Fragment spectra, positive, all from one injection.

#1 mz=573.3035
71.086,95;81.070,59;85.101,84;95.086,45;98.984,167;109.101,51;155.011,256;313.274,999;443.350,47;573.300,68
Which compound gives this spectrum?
Lipid LPI 16:0 (C25H49O12P, [M+H]+); chains and positions are not fixed. Retention time: 6.1 min.
Annotated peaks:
  573.300 precursor
  313.274 C19H37O3+
  155.011 C3H8O5P+
  109.101 C8H13+
  98.984 H4O4P+
  95.086 C7H11+
  85.101 C6H13+
  81.070 C6H9+
  71.086 C5H11+

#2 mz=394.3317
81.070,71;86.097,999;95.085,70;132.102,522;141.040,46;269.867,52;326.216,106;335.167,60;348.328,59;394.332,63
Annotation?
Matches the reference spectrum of FA 18:2 amide of leucine: C24H43NO3, ion [M+H]+. The chain is known only by its carbons and double bonds. Retention time: 10.5 min.
Annotated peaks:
  394.332 precursor
  132.102 C6H14NO2+
  95.085 C7H11+
  86.097 C5H12N+
  81.070 C6H9+

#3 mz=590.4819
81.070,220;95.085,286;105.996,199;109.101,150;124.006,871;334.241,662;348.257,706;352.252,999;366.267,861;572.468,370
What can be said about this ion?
C33H67NO5S, [M+H]+: CCCCCCCCCCCCCCCC(O)C(CS(=O)(=O)O)NC(=O)CCCCCCCCCCCCCC or an isomer (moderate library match). Chain isomers are possible. Retention time: 13.3 min.
Annotated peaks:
  366.267 C18H40NO4S+
  352.252 C17H38NO4S+
  348.257 C18H38NO3S+
  334.241 C17H36NO3S+
  124.006 C2H6NO3S+
  109.101 C8H13+
  95.085 C7H11+
  81.070 C6H9+

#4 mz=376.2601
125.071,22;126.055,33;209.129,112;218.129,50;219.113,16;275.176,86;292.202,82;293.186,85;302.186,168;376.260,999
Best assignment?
Composition C21H34N3O3+; not identified further. Likely class: Benzene and substituted derivatives. Retention time: 4.9 min.
Annotated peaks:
  376.260 precursor
  302.186 C17H24N3O2+ loss of C4H10O
  293.186 C16H25N2O3+ loss of C5H9N
  292.202 C16H26N3O2+ loss of C5H8O
  275.176 C16H23N2O2+ loss of C5H11NO
  219.113 C12H15N2O2+ loss of C9H19NO
  218.129 C12H16N3O+ loss of C9H18O2
  209.129 C11H17N2O2+ loss of C10H17NO
  126.055 C6H8NO2+
  125.071 C6H9N2O+

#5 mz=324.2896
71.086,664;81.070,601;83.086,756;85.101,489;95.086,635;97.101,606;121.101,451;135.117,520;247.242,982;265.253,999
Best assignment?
Best ion formula, uncertain: C20H38NO2+. Retention time: 8.3 min.
Annotated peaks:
  265.253 C18H33O+ loss of C2H5NO
  247.242 C18H31+ loss of C2H7NO2
  135.117 C10H15+ loss of C10H23NO2
  121.101 C9H13+
  97.101 C7H13+
  95.086 C7H11+
  85.101 C6H13+
  83.086 C6H11+
  81.070 C6H9+
  71.086 C5H11+

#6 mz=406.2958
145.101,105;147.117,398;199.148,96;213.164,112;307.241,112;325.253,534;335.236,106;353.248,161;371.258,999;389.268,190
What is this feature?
Composition C24H40NO4+; not identified further. Likely class: Steroids and steroid derivatives. Retention time: 5.3 min.
Annotated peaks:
  389.268 C24H37O4+ loss of NH3
  371.258 C24H35O3+ loss of H2O + NH3
  353.248 C24H33O2+ loss of 2 H2O + NH3
  335.236 C24H31O+ loss of H9NO3
  325.253 C23H33O+ loss of CH7NO3
  307.241 C23H31+ loss of CH9NO4
  213.164 C16H21+ loss of C8H19NO4
  199.148 C15H19+
  147.117 C11H15+
  145.101 C11H13+

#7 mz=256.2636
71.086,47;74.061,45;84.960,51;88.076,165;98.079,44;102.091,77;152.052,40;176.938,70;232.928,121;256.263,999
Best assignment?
Ion C16H34NO+, likely [M+H]+ of C16H33NO; structure open. Retention time: 10.9 min.
Chance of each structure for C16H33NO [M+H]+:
  29% Palmitamide, CCCCCCCCCCCCCCCC(N)=O
  6% 4-Dodecylmorpholine, CCCCCCCCCCCCN1CCOCC1
  65% something else
Annotated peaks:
  256.263 precursor
  102.091 C5H12NO+ loss of C11H22
  88.076 C4H10NO+ loss of C12H24
  74.061 C3H8NO+ loss of C13H26
  71.086 C5H11+ loss of C11H23NO

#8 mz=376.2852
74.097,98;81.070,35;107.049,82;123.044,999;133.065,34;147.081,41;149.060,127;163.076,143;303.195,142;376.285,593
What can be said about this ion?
Composition C23H38NO3+; not identified further. Likely class: Phenols. Retention time: 7.0 min.
Annotated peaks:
  376.285 precursor
  303.195 C19H27O3+ loss of C4H11N
  163.076 C10H11O2+
  149.060 C9H9O2+
  147.081 C10H11O+
  123.044 C7H7O2+
  107.049 C7H7O+
  74.097 C4H12N+

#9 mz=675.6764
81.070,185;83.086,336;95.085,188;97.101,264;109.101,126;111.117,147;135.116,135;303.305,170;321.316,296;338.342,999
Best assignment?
Composition C44H87N2O2+; not identified further. Likely class: Fatty Acyls. Retention time: 13.5 min.
Annotated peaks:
  338.342 C22H44NO+
  321.316 C22H41O+
  303.305 C22H39+
  135.116 C10H15+
  111.117 C8H15+
  109.101 C8H13+
  97.101 C7H13+
  95.085 C7H11+
  83.086 C6H11+
  81.070 C6H9+

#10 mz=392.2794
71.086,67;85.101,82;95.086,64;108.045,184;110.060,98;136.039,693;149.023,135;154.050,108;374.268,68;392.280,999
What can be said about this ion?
Composition C23H38NO4+; not identified further. Retention time: 10.9 min.
Annotated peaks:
  392.280 precursor
  374.268 C23H36NO3+ loss of H2O
  154.050 C7H8NO3+
  149.023 C8H5O3+
  136.039 C7H6NO2+
  110.060 C6H8NO+
  108.045 C6H6NO+
  95.086 C7H11+
  85.101 C6H13+
  71.086 C5H11+

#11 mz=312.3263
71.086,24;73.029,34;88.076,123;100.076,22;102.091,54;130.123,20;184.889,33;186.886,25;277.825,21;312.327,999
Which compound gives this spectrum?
Ion C20H42NO+, likely [M+H]+ of C20H41NO; structure open. Retention time: 13.3 min.
Chance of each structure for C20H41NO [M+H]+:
  30% 4-hexadecylmorpholine, CCCCCCCCCCCCCCCCN1CCOCC1
  30% Icosanamide, CCCCCCCCCCCCCCCCCCCC(N)=O
  40% something else
Annotated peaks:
  312.327 precursor
  130.123 C7H16NO+ loss of C13H26
  102.091 C5H12NO+
  100.076 C5H10NO+
  88.076 C4H10NO+
  71.086 C5H11+

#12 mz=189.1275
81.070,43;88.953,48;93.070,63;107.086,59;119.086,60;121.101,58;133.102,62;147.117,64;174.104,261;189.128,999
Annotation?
Composition C13H17O+; not identified further. Retention time: 6.6 min.
Annotated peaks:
  189.128 precursor
  174.104 C12H14O+•
  147.117 C11H15+ loss of C2H2O
  133.102 C10H13+ loss of C3H4O
  121.101 C9H13+ loss of C4H4O
  119.086 C9H11+ loss of C4H6O
  107.086 C8H11+ loss of C5H6O
  93.070 C7H9+ loss of C6H8O
  81.070 C6H9+ loss of C7H8O

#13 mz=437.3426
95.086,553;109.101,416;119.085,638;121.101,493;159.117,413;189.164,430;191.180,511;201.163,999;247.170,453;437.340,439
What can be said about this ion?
Composition C30H45O2+; not identified further. Likely class: Prenol lipids. Retention time: 9.3 min.
Annotated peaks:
  437.340 precursor
  247.170 C16H23O2+ loss of C14H22
  201.163 C15H21+
  191.180 C14H23+
  189.164 C14H21+
  159.117 C12H15+
  121.101 C9H13+
  119.085 C9H11+
  109.101 C8H13+
  95.086 C7H11+

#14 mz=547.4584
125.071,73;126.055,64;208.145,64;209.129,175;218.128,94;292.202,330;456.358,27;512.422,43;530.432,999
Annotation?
Best ion formula, uncertain: C32H59N4O3+. Retention time: 13.0 min.
Annotated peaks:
  530.432 C32H56N3O3+ loss of NH3
  512.422 C32H54N3O2+ loss of H2O + NH3
  292.202 C16H26N3O2+
  218.128 C12H16N3O+
  209.129 C11H17N2O2+
  208.145 C11H18N3O+
  126.055 C6H8NO2+
  125.071 C6H9N2O+

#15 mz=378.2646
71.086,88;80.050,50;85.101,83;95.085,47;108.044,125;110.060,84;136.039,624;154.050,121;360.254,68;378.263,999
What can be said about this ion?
Composition C22H36NO4+; not identified further. Likely class: Benzene and substituted derivatives. Retention time: 10.2 min.
Annotated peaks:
  378.263 precursor
  360.254 C22H34NO3+ loss of H2O
  154.050 C7H8NO3+
  136.039 C7H6NO2+
  110.060 C6H8NO+
  108.044 C6H6NO+
  95.085 C7H11+
  85.101 C6H13+
  80.050 C5H6N+
  71.086 C5H11+

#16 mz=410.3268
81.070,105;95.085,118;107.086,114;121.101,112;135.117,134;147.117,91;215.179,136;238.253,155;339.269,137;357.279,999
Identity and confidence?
Formula C24H40O4, ion [M+NH4]+. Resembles Deoxycholic acid (CC(CCC(=O)O)C1CCC2C3CCC4CC(O)CCC4(C)C3CC(O)C12C) but not peak for peak; possibly an isomer. Could also be ChenoDeoxyCholic acid (CC(CCC(=O)O)C1CCC2C3C(O)CC4CC(O)CCC4(C)C3CCC12C). Compound class: Steroids and steroid derivatives. Retention time: 5.7 min.
Annotated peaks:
  357.279 C24H37O2+ loss of 2 H2O + NH3
  339.269 C24H35O+ loss of H9NO3
  215.179 C16H23+ loss of C8H21NO4
  147.117 C11H15+
  135.117 C10H15+
  121.101 C9H13+
  107.086 C8H11+
  95.085 C7H11+
  81.070 C6H9+

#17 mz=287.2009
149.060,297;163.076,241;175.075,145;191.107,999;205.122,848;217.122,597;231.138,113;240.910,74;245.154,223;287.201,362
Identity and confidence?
Composition C19H27O2+; not identified further. Likely class: Prenol lipids. Retention time: 7.1 min.
Annotated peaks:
  287.201 precursor
  245.154 C16H21O2+ loss of C3H6
  231.138 C15H19O2+ loss of C4H8
  217.122 C14H17O2+ loss of C5H10
  205.122 C13H17O2+ loss of C6H10
  191.107 C12H15O2+ loss of C7H12
  175.075 C11H11O2+ loss of C8H16
  163.076 C10H11O2+ loss of C9H16
  149.060 C9H9O2+ loss of C10H18

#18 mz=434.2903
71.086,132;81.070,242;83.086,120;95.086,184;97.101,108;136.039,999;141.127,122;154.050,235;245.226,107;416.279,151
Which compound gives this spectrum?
Composition C25H40NO5+; not identified further. Likely class: Benzene and substituted derivatives. Retention time: 8.7 min.
Annotated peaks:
  416.279 C25H38NO4+ loss of H2O
  245.226 C18H29+ loss of C7H11NO5
  154.050 C7H8NO3+
  141.127 C9H17O+
  136.039 C7H6NO2+
  97.101 C7H13+
  95.086 C7H11+
  83.086 C6H11+
  81.070 C6H9+
  71.086 C5H11+

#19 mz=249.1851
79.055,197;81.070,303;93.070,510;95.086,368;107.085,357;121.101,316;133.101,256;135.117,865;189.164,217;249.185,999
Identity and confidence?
Composition C16H25O2+; not identified further. Retention time: 7.8 min.
Annotated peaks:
  249.185 precursor
  189.164 C14H21+ loss of C2H4O2
  135.117 C10H15+ loss of C6H10O2
  133.101 C10H13+ loss of C6H12O2
  121.101 C9H13+ loss of C7H12O2
  107.085 C8H11+ loss of C8H14O2
  95.086 C7H11+ loss of C9H14O2
  93.070 C7H9+ loss of C9H16O2
  81.070 C6H9+ loss of C10H16O2
  79.055 C6H7+ loss of C10H18O2

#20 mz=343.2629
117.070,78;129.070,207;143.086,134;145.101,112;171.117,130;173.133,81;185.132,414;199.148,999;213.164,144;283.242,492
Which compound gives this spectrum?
Composition C23H35O2+; not identified further. Retention time: 10.1 min.
Chance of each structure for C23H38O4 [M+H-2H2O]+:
  11% Meteneprost, C=C1CC(O)C(C=CC(O)C(C)(C)CCCC)C1CC=CCCCC(=O)O
  89% something else
Annotated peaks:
  283.242 C21H31+ loss of C2H4O2
  213.164 C16H21+ loss of C7H14O2
  199.148 C15H19+ loss of C8H16O2
  185.132 C14H17+ loss of C9H18O2
  173.133 C13H17+ loss of C10H18O2
  171.117 C13H15+ loss of C10H20O2
  145.101 C11H13+ loss of C12H22O2
  143.086 C11H11+
  129.070 C10H9+
  117.070 C9H9+

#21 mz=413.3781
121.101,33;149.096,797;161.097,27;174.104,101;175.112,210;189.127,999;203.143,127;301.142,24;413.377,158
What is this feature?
Composition C29H49O+; not identified further. Retention time: 10.3 min.
Annotated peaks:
  413.377 precursor
  203.143 C14H19O+
  189.127 C13H17O+
  175.112 C12H15O+
  174.104 C12H14O+•
  149.096 C10H13O+

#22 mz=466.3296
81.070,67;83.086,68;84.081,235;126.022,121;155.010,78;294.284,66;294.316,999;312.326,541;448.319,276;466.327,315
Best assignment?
Ion C23H49NO6P+, likely [M+H]+ of C23H48NO6P; structure open. Likely class: Glycerophospholipids. Retention time: 8.5 min.
Chance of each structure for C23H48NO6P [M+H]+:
  15% CCCCCCCCC=CCCCCCCCCNCCOP(=O)(O)OCC(O)CO (in silico)
  85% something else
Annotated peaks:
  466.327 precursor
  448.319 C23H47NO5P+ loss of H2O
  312.326 C20H42NO+ loss of C3H7O5P
  294.316 C20H40N+ loss of C3H9O6P
  155.010 C3H8O5P+
  84.081 C5H10N+
  83.086 C6H11+
  81.070 C6H9+

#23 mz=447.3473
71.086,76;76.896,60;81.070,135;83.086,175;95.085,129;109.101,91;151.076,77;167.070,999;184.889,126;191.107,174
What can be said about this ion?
Composition C28H47O4+; not identified further. Retention time: 13.1 min.
Annotated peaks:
  191.107 C12H15O2+
  167.070 C9H11O3+
  151.076 C9H11O2+
  109.101 C8H13+
  95.085 C7H11+
  83.086 C6H11+
  81.070 C6H9+
  71.086 C5H11+

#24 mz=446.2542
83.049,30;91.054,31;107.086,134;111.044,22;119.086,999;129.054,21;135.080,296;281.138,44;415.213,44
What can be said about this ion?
Ion C25H36NO6+, likely [M+NH4]+ of C25H32O6; structure open. Retention time: 5.3 min.
Chance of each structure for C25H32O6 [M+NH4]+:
  13% Cc1ccc(C2OC(C(O)CO)C3OC(c4ccc(C)c(C)c4)OC(C)C3O2)cc1C
  9% Cc1ccc(C2OC3COC(c4ccc(C(C)C)cc4)OC3C(C(O)CO)O2)cc1C
  5% Cc1ccc(C2OCC3OC(c4ccc(C(C)C)cc4)OC(C(O)CO)C3O2)cc1C
  73% something else
Annotated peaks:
  415.213 C24H31O6+ loss of CH5N
  281.138 C15H21O5+ loss of C10H15NO
  135.080 C9H11O+
  119.086 C9H11+
  107.086 C8H11+

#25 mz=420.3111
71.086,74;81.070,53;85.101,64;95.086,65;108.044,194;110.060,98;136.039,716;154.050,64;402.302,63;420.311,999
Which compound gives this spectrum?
Composition C25H42NO4+; not identified further. Likely class: Benzene and substituted derivatives. Retention time: 12.4 min.
Annotated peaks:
  420.311 precursor
  402.302 C25H40NO3+ loss of H2O
  154.050 C7H8NO3+
  136.039 C7H6NO2+
  110.060 C6H8NO+
  108.044 C6H6NO+
  95.086 C7H11+
  85.101 C6H13+
  81.070 C6H9+
  71.086 C5H11+

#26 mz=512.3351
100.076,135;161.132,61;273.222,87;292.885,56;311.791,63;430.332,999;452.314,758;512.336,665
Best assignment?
Ion C29H47NNaO5+, likely [M+Na]+ of C29H47NO5; structure open. Retention time: 4.2 min.
Chance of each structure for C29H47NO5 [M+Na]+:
  15% CC(=O)OC1CC(CO)CNC12OC1CC3C4CCC5CC(O)CCC5(C)C4CCC3(C)C1C2C (in silico)
  6% CC(=O)OC1CCC2(C)C(CCC3C2CCC2(C)C3CC3OC4(NCC(CO)CC4O)C(C)C32)C1 (in silico)
  79% something else
Annotated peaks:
  512.336 precursor
  452.314 C27H43NNaO3+ loss of C2H4O2
  430.332 C27H44NO3+ loss of C2H3NaO2
  273.222 C19H29O+
  161.132 C12H17+
  100.076 C5H10NO+

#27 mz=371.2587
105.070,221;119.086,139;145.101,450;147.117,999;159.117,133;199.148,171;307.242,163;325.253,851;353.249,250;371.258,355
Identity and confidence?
Composition C24H35O3+; not identified further. Likely class: Steroids and steroid derivatives. May be an in-source fragment. Retention time: 5.3 min.
Annotated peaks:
  371.258 precursor
  353.249 C24H33O2+ loss of H2O
  325.253 C23H33O+ loss of CH2O2
  307.242 C23H31+ loss of CH2O2 + H2O
  199.148 C15H19+ loss of C9H16O3
  159.117 C12H15+
  147.117 C11H15+
  145.101 C11H13+
  119.086 C9H11+
  105.070 C8H9+

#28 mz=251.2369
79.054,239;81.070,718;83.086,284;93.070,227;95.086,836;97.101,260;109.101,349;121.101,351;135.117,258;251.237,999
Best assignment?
Composition C17H31O+; not identified further. Retention time: 8.3 min.
Annotated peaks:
  251.237 precursor
  135.117 C10H15+ loss of C7H16O
  121.101 C9H13+ loss of C8H18O
  109.101 C8H13+ loss of C9H18O
  97.101 C7H13+ loss of C10H18O
  95.086 C7H11+ loss of C10H20O
  93.070 C7H9+ loss of C10H22O
  83.086 C6H11+ loss of C11H20O
  81.070 C6H9+ loss of C11H22O
  79.054 C6H7+ loss of C11H24O

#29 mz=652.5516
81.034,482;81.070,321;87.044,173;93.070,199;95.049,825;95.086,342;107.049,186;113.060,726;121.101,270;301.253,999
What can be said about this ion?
Best ion formula, uncertain: C39H74NO6+. Retention time: 10.5 min.
Annotated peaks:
  301.253 C21H33O+
  121.101 C9H13+
  113.060 C6H9O2+
  107.049 C7H7O+
  95.086 C7H11+
  95.049 C6H7O+
  93.070 C7H9+
  87.044 C4H7O2+
  81.070 C6H9+
  81.034 C5H5O+

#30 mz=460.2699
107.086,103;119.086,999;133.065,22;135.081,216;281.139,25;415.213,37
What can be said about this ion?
The ion is best explained as C26H38NO6+. Retention time: 5.3 min.
Annotated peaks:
  135.081 C9H11O+
  119.086 C9H11+
  107.086 C8H11+

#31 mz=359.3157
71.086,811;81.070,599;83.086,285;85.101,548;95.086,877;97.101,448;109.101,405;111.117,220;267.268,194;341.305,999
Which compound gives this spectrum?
[M+H]+ of C21H42O4. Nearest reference: MG 18:0; the fit is partial. The spectrum gives chain length, not branching or attachment site. Retention time: 11.9 min.
Annotated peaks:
  341.305 C21H41O3+ loss of H2O
  267.268 C18H35O+ loss of C3H8O3
  111.117 C8H15+
  109.101 C8H13+
  97.101 C7H13+
  95.086 C7H11+
  85.101 C6H13+
  83.086 C6H11+
  81.070 C6H9+
  71.086 C5H11+

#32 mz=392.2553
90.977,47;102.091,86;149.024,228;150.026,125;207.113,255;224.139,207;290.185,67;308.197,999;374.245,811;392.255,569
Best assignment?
Ion C21H34N3O4+, likely [M+H]+ of C21H33N3O4; structure open. Likely class: Benzene and substituted derivatives. Retention time: 6.0 min.
Chance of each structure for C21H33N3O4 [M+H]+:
  4% CC(C)(C)C(=O)Nc1cc(NC(=O)C(C)(C)C)c(O)c(NC(=O)C(C)(C)C)c1 (in silico)
  4% CC(C)CC(=O)Nc1cc(NC(=O)CC(C)C)c(O)c(NC(=O)CC(C)C)c1 (in silico)
  3% CCCCC(=O)Nc1cc(NC(=O)CCCC)c(O)c(NC(=O)CCCC)c1 (in silico)
  89% something else
Annotated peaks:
  392.255 precursor
  374.245 C21H32N3O3+ loss of H2O
  308.197 C16H26N3O3+ loss of C5H8O
  224.139 C11H18N3O2+ loss of C10H16O2
  207.113 C11H15N2O2+ loss of C10H19NO2
  149.024 C8H5O3+
  102.091 C5H12NO+

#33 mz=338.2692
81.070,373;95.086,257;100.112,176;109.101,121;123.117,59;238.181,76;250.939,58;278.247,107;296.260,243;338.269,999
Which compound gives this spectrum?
Composition C20H36NO3+; not identified further. Retention time: 7.9 min.
Annotated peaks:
  338.269 precursor
  296.260 C18H34NO2+ loss of C2H2O
  278.247 C18H32NO+ loss of C2H4O2
  123.117 C9H15+
  109.101 C8H13+
  100.112 C6H14N+
  95.086 C7H11+
  81.070 C6H9+

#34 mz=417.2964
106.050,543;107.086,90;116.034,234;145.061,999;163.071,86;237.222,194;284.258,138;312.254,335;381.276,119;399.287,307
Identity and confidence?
Ion C21H41N2O6+, likely [M+H]+ of C21H40N2O6; structure open. Retention time: 6.3 min.
Chance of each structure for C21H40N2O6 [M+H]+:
  15% CCCCCCCCCCCCCC(O)CC(=O)NCC(=O)NC(CO)C(=O)O (in silico)
  6% CC(C)CCCCCCCCCCC(O)CC(=O)NCC(=O)NC(CO)C(=O)O (in silico)
  79% something else
Annotated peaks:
  399.287 C21H39N2O5+ loss of H2O
  381.276 C21H37N2O4+ loss of 2 H2O
  312.254 C18H34NO3+ loss of C3H7NO3
  284.258 C17H34NO2+ loss of C4H7NO4
  237.222 C16H29O+ loss of C5H12N2O5
  163.071 C5H11N2O4+
  145.061 C5H9N2O3+
  116.034 C4H6NO3+
  107.086 C8H11+
  106.050 C3H8NO3+

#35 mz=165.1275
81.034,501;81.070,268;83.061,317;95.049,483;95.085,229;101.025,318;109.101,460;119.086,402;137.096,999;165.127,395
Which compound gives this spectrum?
Composition C11H17O+; not identified further. Retention time: 10.0 min.
Annotated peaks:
  165.127 precursor
  137.096 C9H13O+ loss of C2H4
  119.086 C9H11+ loss of C2H6O
  109.101 C8H13+ loss of C3H4O
  95.085 C7H11+ loss of C4H6O
  95.049 C6H7O+ loss of C5H10
  81.070 C6H9+ loss of C5H8O
  81.034 C5H5O+ loss of C6H12

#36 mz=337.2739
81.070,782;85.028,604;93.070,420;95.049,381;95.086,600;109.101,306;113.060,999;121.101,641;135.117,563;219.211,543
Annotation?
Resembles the [M+H]+ spectrum of FA 20:2 (m/z 309.2788); the precursor differs by +CO. 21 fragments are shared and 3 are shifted. Formula C21H36O3, [M+H]+. The link is tentative. Retention time: 8.5 min.
Annotated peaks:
  135.117 C10H15+
  121.101 C9H13+
  113.060 C6H9O2+
  109.101 C8H13+
  95.086 C7H11+
  95.049 C6H7O+
  93.070 C7H9+
  81.070 C6H9+

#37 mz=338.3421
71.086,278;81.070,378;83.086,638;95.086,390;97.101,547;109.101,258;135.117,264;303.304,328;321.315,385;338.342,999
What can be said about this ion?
Composition C22H44NO+; not identified further. May be an in-source fragment. Retention time: 13.4 min.
Annotated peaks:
  338.342 precursor
  321.315 C22H41O+ loss of NH3
  303.304 C22H39+ loss of H2O + NH3
  135.117 C10H15+
  109.101 C8H13+
  97.101 C7H13+
  95.086 C7H11+
  83.086 C6H11+
  81.070 C6H9+
  71.086 C5H11+

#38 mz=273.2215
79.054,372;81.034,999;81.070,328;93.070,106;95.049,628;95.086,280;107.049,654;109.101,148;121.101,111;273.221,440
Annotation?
Composition C19H29O+; not identified further. Retention time: 8.8 min.
Annotated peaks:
  273.221 precursor
  121.101 C9H13+ loss of C10H16O
  109.101 C8H13+ loss of C11H16O
  107.049 C7H7O+ loss of C12H22
  95.086 C7H11+ loss of C12H18O
  95.049 C6H7O+ loss of C13H22
  93.070 C7H9+ loss of C12H20O
  81.070 C6H9+ loss of C13H20O
  81.034 C5H5O+ loss of C14H24
  79.054 C6H7+ loss of C13H22O

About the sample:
Organisms in the study include: Homo sapiens, Solanum lycopersicum
Instrument: Q Exactive
Preparation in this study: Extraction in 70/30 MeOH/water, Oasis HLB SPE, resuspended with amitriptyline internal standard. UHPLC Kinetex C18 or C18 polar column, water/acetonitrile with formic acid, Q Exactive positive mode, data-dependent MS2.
Extract: 70/30 methanol/water, SPE
Method: C18 chromatography, positive mode, Q Exactive
Group: mixture percent fecal 1_fecal 2_tomato_serum: 50_50_0_0
Material: mixture of extracts
Study: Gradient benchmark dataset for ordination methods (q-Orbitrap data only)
